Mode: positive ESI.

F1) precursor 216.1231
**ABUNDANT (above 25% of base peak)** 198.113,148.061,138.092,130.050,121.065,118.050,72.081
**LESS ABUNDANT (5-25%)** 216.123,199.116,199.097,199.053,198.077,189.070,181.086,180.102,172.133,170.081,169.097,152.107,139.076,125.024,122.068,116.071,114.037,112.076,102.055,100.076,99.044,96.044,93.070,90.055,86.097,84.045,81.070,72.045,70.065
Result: C10H18NO4+; most likely C10H17NO4 as [M+H]+. No structure assigned. Elutes at 0.7 min.
Peaks:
70.065 C4H8N+
72.045 C3H6NO+
72.081 C4H10N+
81.070 C6H9+
84.045 C4H6NO+
86.097 C5H12N+
90.055 C3H8NO2+
93.070 C7H9+
96.044 C5H6NO+
99.044 C5H7O2+
100.076 C5H10NO+
102.055 C4H8NO2+
112.076 C6H10NO+
116.071 C5H10NO2+
118.050 C4H8NO3+ (C6H10O lost)
121.065 C8H9O+ (C2H9NO3 lost)
130.050 C5H8NO3+ (C5H10O lost)
138.092 C8H12NO+ (C2H6O3 lost)
139.076 C8H11O2+ (C2H7NO2 lost)
148.061 C5H10NO4+ (C5H8 lost)
152.107 C9H14NO+ (CH2O2 + H2O lost)
170.081 C8H12NO3+ (C2H6O lost)
172.133 C9H18NO2+ (CO2 lost)
180.102 C10H14NO2+ (2 H2O lost)
181.086 C10H13O3+ (H2O + NH3 lost)
198.113 C10H16NO3+ (H2O lost)
199.097 C10H15O4+ (NH3 lost)
216.123 C10H18NO4+ precursor

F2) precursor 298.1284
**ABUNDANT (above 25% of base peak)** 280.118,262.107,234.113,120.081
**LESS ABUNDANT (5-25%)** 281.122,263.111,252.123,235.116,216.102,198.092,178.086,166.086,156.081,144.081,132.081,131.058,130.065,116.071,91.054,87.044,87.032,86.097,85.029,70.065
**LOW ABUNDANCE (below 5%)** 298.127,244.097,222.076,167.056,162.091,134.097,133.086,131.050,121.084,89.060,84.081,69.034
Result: C14H20NO6+; most likely C14H19NO6 as [M+H]+. No structure assigned. Likely class: Carboxylic acids and derivatives. Elutes at 0.8 min.
Chance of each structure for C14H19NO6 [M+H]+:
O=C(O)C(Cc1ccccc1)NCC1(O)OCC(O)C1O: 0.24
O=C(O)C(Cc1ccccc1)NCC(=O)C(O)C(O)CO: 0.19
none of these: 0.57
Peaks:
70.065 C4H8N+
84.081 C5H10N+
85.029 C4H5O2+
86.097 C5H12N+
87.044 C4H7O2+
89.060 C4H9O2+
91.054 C7H7+
116.071 C5H10NO2+
120.081 C8H10N+
130.065 C9H8N+
132.081 C9H10N+
144.081 C10H10N+
156.081 C11H10N+
162.091 C10H12NO+
166.086 C9H12NO2+
178.086 C10H12NO2+
198.092 C13H12NO+
216.102 C13H14NO2+ (CH6O4 lost)
222.076 C11H12NO4+ (C3H8O2 lost)
234.113 C13H16NO3+ (CH2O2 + H2O lost)
244.097 C14H14NO3+ (3 H2O lost)
252.123 C13H18NO4+ (CH2O2 lost)
262.107 C14H16NO4+ (2 H2O lost)
280.118 C14H18NO5+ (H2O lost)
298.127 C14H20NO6+ precursor

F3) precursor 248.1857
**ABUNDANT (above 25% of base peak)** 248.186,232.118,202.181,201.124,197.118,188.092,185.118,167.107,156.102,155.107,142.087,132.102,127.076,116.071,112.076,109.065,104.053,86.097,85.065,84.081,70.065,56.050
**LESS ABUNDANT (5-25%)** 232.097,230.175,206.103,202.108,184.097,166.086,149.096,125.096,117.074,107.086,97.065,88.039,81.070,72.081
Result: Tentative composition C12H26NO4+. Elutes at 0.8 min.
Peaks:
81.070 C6H9+
85.065 C5H9O+
97.065 C6H9O+
107.086 C8H11+
109.065 C7H9O+
125.096 C8H13O+
127.076 C7H11O2+
149.096 C10H13O+ (C2H13NO3 lost)
155.107 C9H15O2+ (C3H11NO2 lost)
167.107 C10H15O2+ (C2H11NO2 lost)
185.118 C10H17O3+ (C2H9NO lost)
202.181 C11H24NO2+ (CH2O2 lost)
230.175 C12H24NO3+ (H2O lost)
248.186 C12H26NO4+ precursor

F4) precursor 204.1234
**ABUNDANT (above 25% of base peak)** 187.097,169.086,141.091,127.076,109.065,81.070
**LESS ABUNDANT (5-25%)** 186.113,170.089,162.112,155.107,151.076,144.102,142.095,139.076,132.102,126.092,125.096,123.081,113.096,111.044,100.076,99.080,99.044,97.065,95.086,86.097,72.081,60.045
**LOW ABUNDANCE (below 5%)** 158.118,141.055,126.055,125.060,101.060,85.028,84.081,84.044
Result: Composition C9H18NO4+; not identified further. Elutes at 0.8 min.
Peaks:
81.070 C6H9+
85.028 C4H5O2+
95.086 C7H11+
97.065 C6H9O+
99.044 C5H7O2+
99.080 C6H11O+
101.060 C5H9O2+
109.065 C7H9O+ (C2H9NO3 lost)
111.044 C6H7O2+ (C3H11NO2 lost)
113.096 C7H13O+ (C2H5NO3 lost)
123.081 C8H11O+ (CH7NO3 lost)
125.060 C7H9O2+ (C2H9NO2 lost)
125.096 C8H13O+ (CH5NO3 lost)
127.076 C7H11O2+ (C2H7NO2 lost)
139.076 C8H11O2+ (CH7NO2 lost)
141.055 C7H9O3+ (C2H9NO lost)
141.091 C8H13O2+ (CH5NO2 lost)
151.076 C9H11O2+ (2 H2O + NH3 lost)
158.118 C8H16NO2+ (CH2O2 lost)
162.112 C7H16NO3+ (C2H2O lost)
169.086 C9H13O3+ (H2O + NH3 lost)
186.113 C9H16NO3+ (H2O lost)
187.097 C9H15O4+ (NH3 lost)

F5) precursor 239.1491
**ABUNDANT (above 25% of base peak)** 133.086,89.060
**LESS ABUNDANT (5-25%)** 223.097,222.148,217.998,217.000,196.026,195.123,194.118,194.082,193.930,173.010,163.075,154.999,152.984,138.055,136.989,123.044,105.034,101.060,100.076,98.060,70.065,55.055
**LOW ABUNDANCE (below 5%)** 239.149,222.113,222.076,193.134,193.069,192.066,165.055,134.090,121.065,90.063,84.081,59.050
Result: Composition C10H23O6+; not identified further. Likely class: Organooxygen compounds. Possibly formed in the source. Elutes at 0.9 min.
Peaks:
55.055 C4H7+
59.050 C3H7O+
89.060 C4H9O2+
101.060 C5H9O2+
105.034 C7H5O+
123.044 C7H7O2+
133.086 C6H13O3+
195.123 C8H19O5+ (C2H4O lost)
239.149 C10H23O6+ precursor

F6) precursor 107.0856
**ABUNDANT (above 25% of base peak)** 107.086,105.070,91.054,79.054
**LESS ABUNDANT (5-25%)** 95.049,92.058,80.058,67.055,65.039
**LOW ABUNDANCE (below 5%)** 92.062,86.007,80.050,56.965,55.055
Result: Composition C8H11+; not identified further. Elutes at 0.9 min.
Peaks:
65.039 C5H5+ (C3H6 lost)
67.055 C5H7+ (C3H4 lost)
79.054 C6H7+ (C2H4 lost)
91.054 C7H7+ (CH4 lost)
107.086 C8H11+ precursor

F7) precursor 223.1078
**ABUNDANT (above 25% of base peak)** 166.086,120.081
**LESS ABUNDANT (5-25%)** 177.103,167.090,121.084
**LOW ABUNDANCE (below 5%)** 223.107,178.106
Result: [M+H]+ of Glycyl-L-phenylalanine (C11H14N2O3); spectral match. c1ccccc1CC(NC(=O)CN)C(=O)O. Elutes at 1.0 min.
Peaks:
120.081 C8H10N+ phenylalanine immonium
166.086 C9H12NO2+ (*NC(Cc1ccccc1)C(=O)O)
177.103 C10H13N2O+ (CH2O2 lost)
223.107 C11H15N2O3+ precursor

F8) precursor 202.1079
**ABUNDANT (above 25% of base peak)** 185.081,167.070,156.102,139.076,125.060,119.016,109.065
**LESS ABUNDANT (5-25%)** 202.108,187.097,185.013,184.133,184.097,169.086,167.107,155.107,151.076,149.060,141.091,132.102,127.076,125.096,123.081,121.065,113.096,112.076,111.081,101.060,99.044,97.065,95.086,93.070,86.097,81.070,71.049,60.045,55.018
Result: Composition C9H16NO4+; not identified further. Elutes at 1.0 min.
Peaks:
55.018 C3H3O+
60.045 C2H6NO+
71.049 C4H7O+
81.070 C6H9+
86.097 C5H12N+
93.070 C7H9+
95.086 C7H11+
97.065 C6H9O+
99.044 C5H7O2+
101.060 C5H9O2+
109.065 C7H9O+ (C2H7NO3 lost)
111.081 C7H11O+ (C2H5NO3 lost)
112.076 C6H10NO+ (C3H6O3 lost)
113.096 C7H13O+ (C2H3NO3 lost)
121.065 C8H9O+ (CH7NO3 lost)
123.081 C8H11O+ (CH5NO3 lost)
125.060 C7H9O2+ (C2H7NO2 lost)
125.096 C8H13O+ (CH3NO3 lost)
127.076 C7H11O2+ (C2H5NO2 lost)
132.102 C6H14NO2+ (C3H2O2 lost)
139.076 C8H11O2+ (CH5NO2 lost)
141.091 C8H13O2+ (CH3NO2 lost)
149.060 C9H9O2+ (2 H2O + NH3 lost)
156.102 C8H14NO2+ (CH2O2 lost)
167.070 C9H11O3+ (H2O + NH3 lost)
184.097 C9H14NO3+ (H2O lost)
185.081 C9H13O4+ (NH3 lost)
202.108 C9H16NO4+ precursor

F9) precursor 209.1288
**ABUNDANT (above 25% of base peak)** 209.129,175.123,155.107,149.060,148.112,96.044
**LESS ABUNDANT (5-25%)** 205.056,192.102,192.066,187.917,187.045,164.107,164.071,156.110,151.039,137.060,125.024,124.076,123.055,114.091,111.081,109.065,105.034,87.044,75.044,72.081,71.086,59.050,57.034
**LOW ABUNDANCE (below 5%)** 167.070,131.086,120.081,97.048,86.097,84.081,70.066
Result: Tentative composition C11H17N2O2+. Elutes at 1.0 min.
Peaks:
57.034 C3H5O+
59.050 C3H7O+
70.066 C4H8N+
71.086 C5H11+
72.081 C4H10N+
75.044 C3H7O2+
84.081 C5H10N+
86.097 C5H12N+
87.044 C4H7O2+
96.044 C5H6NO+
105.034 C7H5O+
109.065 C7H9O+
111.081 C7H11O+ (C4H6N2O lost)
114.091 C6H12NO+ (C5H5NO lost)
120.081 C8H10N+ (C3H7NO2 lost)
123.055 C6H7N2O+ (C5H10O lost)
124.076 C7H10NO+ (C4H7NO lost)
131.086 C10H11+ (CH6N2O2 lost)
137.060 C8H9O2+ (C3H8N2 lost)
148.112 C10H14N+ (CH3NO2 lost)
149.060 C9H9O2+ (C2H8N2 lost)
155.107 C9H15O2+ (C2H2N2 lost)
164.071 C9H10NO2+ (C2H7N lost)
164.107 C10H14NO+ (CH3NO lost)
192.102 C11H14NO2+ (NH3 lost)
209.129 C11H17N2O2+ precursor

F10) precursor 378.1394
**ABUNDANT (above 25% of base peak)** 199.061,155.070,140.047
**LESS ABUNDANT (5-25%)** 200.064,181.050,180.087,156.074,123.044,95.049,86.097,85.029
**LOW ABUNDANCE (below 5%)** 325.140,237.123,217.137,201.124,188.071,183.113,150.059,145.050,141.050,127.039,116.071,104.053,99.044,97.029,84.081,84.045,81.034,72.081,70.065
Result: Glucosyringic acid, COc1cc(C(=O)O)cc(OC)c1OC1OC(CO)C(O)C(O)C1O or a close isomer (C15H20O10, [M+NH4]+). Elutes at 1.0 min.
Chance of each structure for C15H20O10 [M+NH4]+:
Glucosyringic acid, COc1cc(C(=O)O)cc(OC)c1OC1OC(CO)C(O)C(O)C1O: 0.40
Benzoic acid + 1O, 2MeO, O-Hex, COc1cc(C(=O)OC2OC(CO)C(O)C(O)C2O)cc(OC)c1O: 0.12
none of these: 0.48
Peaks:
85.029 C4H5O2+
95.049 C6H7O+
123.044 C7H7O2+
140.047 C7H8O3+•
155.070 C8H11O3+
180.087 C6H14NO5+
181.050 C9H9O4+
199.061 C9H11O5+

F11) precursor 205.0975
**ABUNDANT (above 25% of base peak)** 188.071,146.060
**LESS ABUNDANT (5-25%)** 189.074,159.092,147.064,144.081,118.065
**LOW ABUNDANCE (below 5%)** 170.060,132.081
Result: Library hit: Tryptophan; C11H12N2O2; [M+H]+; NC(Cc1c[nH]c2ccccc12)C(=O)O. Ambiguous: O=C(O)CNCc1c[nH]c2ccccc12 fits too. Elutes at 1.0 min.
Peaks:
118.065 C8H8N+ (C3H5NO2 lost)
132.081 C9H10N+ (C2H3NO2 lost)
144.081 C10H10N+ (CH3NO2 lost)
146.060 C9H8NO+ (C2H5NO lost)
159.092 C10H11N2+ (CH2O2 lost)
170.060 C11H8NO+ (H2O + NH3 lost)
188.071 C11H10NO2+ (NH3 lost)

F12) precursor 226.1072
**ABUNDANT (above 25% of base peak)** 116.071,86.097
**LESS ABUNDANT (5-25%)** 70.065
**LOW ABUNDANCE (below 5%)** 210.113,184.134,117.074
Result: Composition C11H16NO4+; not identified further. Likely class: Carboxylic acids and derivatives. Elutes at 1.0 min.
Peaks:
70.065 C4H8N+
86.097 C5H12N+
116.071 C5H10NO2+

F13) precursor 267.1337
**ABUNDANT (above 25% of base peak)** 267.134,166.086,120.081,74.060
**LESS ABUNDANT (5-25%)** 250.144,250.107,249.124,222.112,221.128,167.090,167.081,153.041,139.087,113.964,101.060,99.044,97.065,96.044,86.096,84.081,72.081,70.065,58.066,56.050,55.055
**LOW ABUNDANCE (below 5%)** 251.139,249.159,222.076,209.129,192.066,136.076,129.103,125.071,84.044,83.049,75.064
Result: Level 3: C13H18N2O4 | [M+H]+ | H-Thr-Phe-OH or isomer | c1ccc(CC(NC(=O)C(N)C(C)O)C(=O)O)cc1. Elutes at 1.0 min.
Peaks:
56.050 C3H6N+
58.066 C3H8N+
70.065 C4H8N+
72.081 C4H10N+
74.060 C3H8NO+
84.044 C4H6NO+
84.081 C5H10N+
86.096 C5H12N+
96.044 C5H6NO+
120.081 C8H10N+
129.103 C6H13N2O+
136.076 C8H10NO+
166.086 C9H12NO2+
221.128 C12H17N2O2+ (CH2O2 lost)
249.124 C13H17N2O3+ (H2O lost)
267.134 C13H19N2O4+ precursor

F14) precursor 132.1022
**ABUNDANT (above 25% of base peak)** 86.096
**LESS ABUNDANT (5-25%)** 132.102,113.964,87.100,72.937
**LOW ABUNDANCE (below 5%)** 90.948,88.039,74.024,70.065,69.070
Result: Composition C6H14NO2+; not identified further. Possibly formed in the source. Elutes at 1.1 min.
Peaks:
69.070 C5H9+ (CH5NO2 lost)
86.096 C5H12N+ (CH2O2 lost)
132.102 C6H14NO2+ precursor

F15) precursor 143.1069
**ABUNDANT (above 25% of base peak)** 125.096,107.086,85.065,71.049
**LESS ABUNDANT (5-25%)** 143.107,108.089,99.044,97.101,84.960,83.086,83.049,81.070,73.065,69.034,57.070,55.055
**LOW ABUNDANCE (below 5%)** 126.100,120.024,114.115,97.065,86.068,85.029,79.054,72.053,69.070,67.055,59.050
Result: Composition C8H15O2+; not identified further. Elutes at 1.1 min.
Peaks:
55.055 C4H7+ (C4H8O2 lost)
57.070 C4H9+ (C4H6O2 lost)
67.055 C5H7+ (C3H8O2 lost)
69.034 C4H5O+ (C4H10O lost)
71.049 C4H7O+ (C4H8O lost)
73.065 C4H9O+ (C4H6O lost)
79.054 C6H7+ (C2H8O2 lost)
81.070 C6H9+ (C2H6O2 lost)
83.049 C5H7O+ (C3H8O lost)
83.086 C6H11+ (C2H4O2 lost)
85.065 C5H9O+ (C3H6O lost)
97.101 C7H13+ (CH2O2 lost)
99.044 C5H7O2+ (C3H8 lost)
107.086 C8H11+ (2 H2O lost)
125.096 C8H13O+ (H2O lost)
143.107 C8H15O2+ precursor

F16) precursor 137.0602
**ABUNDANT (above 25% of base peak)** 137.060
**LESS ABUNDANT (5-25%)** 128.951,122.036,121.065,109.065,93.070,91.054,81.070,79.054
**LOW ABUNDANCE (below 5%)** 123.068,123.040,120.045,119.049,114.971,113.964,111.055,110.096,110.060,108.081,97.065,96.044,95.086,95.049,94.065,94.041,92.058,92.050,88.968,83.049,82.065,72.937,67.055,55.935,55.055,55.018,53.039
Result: Composition C8H9O2+; not identified further. Possibly formed in the source. Elutes at 1.1 min.
Peaks:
53.039 C4H5+ (C4H4O2 lost)
55.018 C3H3O+ (C5H6O lost)
55.055 C4H7+ (C4H2O2 lost)
67.055 C5H7+ (C3H2O2 lost)
79.054 C6H7+ (C2H2O2 lost)
81.070 C6H9+ (C2O2 lost)
83.049 C5H7O+ (C3H2O lost)
91.054 C7H7+ (CH2O2 lost)
93.070 C7H9+ (CO2 lost)
94.041 C6H6O+•
95.049 C6H7O+ (C2H2O lost)
109.065 C7H9O+ (CO lost)
119.049 C8H7O+ (H2O lost)
122.036 C7H6O2+•
137.060 C8H9O2+ precursor

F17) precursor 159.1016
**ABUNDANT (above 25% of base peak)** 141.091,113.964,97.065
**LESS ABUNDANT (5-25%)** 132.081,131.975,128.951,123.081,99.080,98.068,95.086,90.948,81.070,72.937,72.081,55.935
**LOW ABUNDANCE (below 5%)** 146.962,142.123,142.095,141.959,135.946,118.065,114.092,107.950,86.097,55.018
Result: C8H15O3+; most likely C8H14O3 as [M+H]+. No structure assigned. Elutes at 1.1 min.
Peaks:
81.070 C6H9+ (C2H6O3 lost)
95.086 C7H11+ (CH2O2 + H2O lost)
97.065 C6H9O+ (C2H6O2 lost)
99.080 C6H11O+ (C2H4O2 lost)
123.081 C8H11O+ (2 H2O lost)
141.091 C8H13O2+ (H2O lost)

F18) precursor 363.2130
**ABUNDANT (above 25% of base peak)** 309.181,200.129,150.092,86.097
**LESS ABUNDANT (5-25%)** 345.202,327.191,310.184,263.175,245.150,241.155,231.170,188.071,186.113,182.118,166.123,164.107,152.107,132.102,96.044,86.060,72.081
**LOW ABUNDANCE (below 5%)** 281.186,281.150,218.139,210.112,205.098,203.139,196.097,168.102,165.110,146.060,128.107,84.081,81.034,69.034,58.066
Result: C16H31N2O7+; most likely C16H30N2O7 as [M+H]+. No structure assigned. Elutes at 1.1 min.
Peaks:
72.081 C4H10N+
81.034 C5H5O+
84.081 C5H10N+
86.060 C4H8NO+
86.097 C5H12N+
96.044 C5H6NO+
132.102 C6H14NO2+
150.092 C9H12NO+
152.107 C9H14NO+
164.107 C10H14NO+
166.123 C10H16NO+
168.102 C9H14NO2+
182.118 C10H16NO2+
186.113 C9H16NO3+
188.071 C11H10NO2+
196.097 C10H14NO3+
200.129 C10H18NO3+
231.170 C11H23N2O3+
241.155 C12H21N2O3+
245.150 C11H21N2O4+
263.175 C15H23N2O2+
309.181 C16H25N2O4+ (3 H2O lost)
327.191 C16H27N2O5+ (2 H2O lost)
345.202 C16H29N2O6+ (H2O lost)

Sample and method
Sample origin: Homo sapiens
MS platform: Q Exactive
Study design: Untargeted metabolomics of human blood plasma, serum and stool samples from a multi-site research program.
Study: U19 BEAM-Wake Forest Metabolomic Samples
Keywords: Serum, Plasma, Fecal
Repository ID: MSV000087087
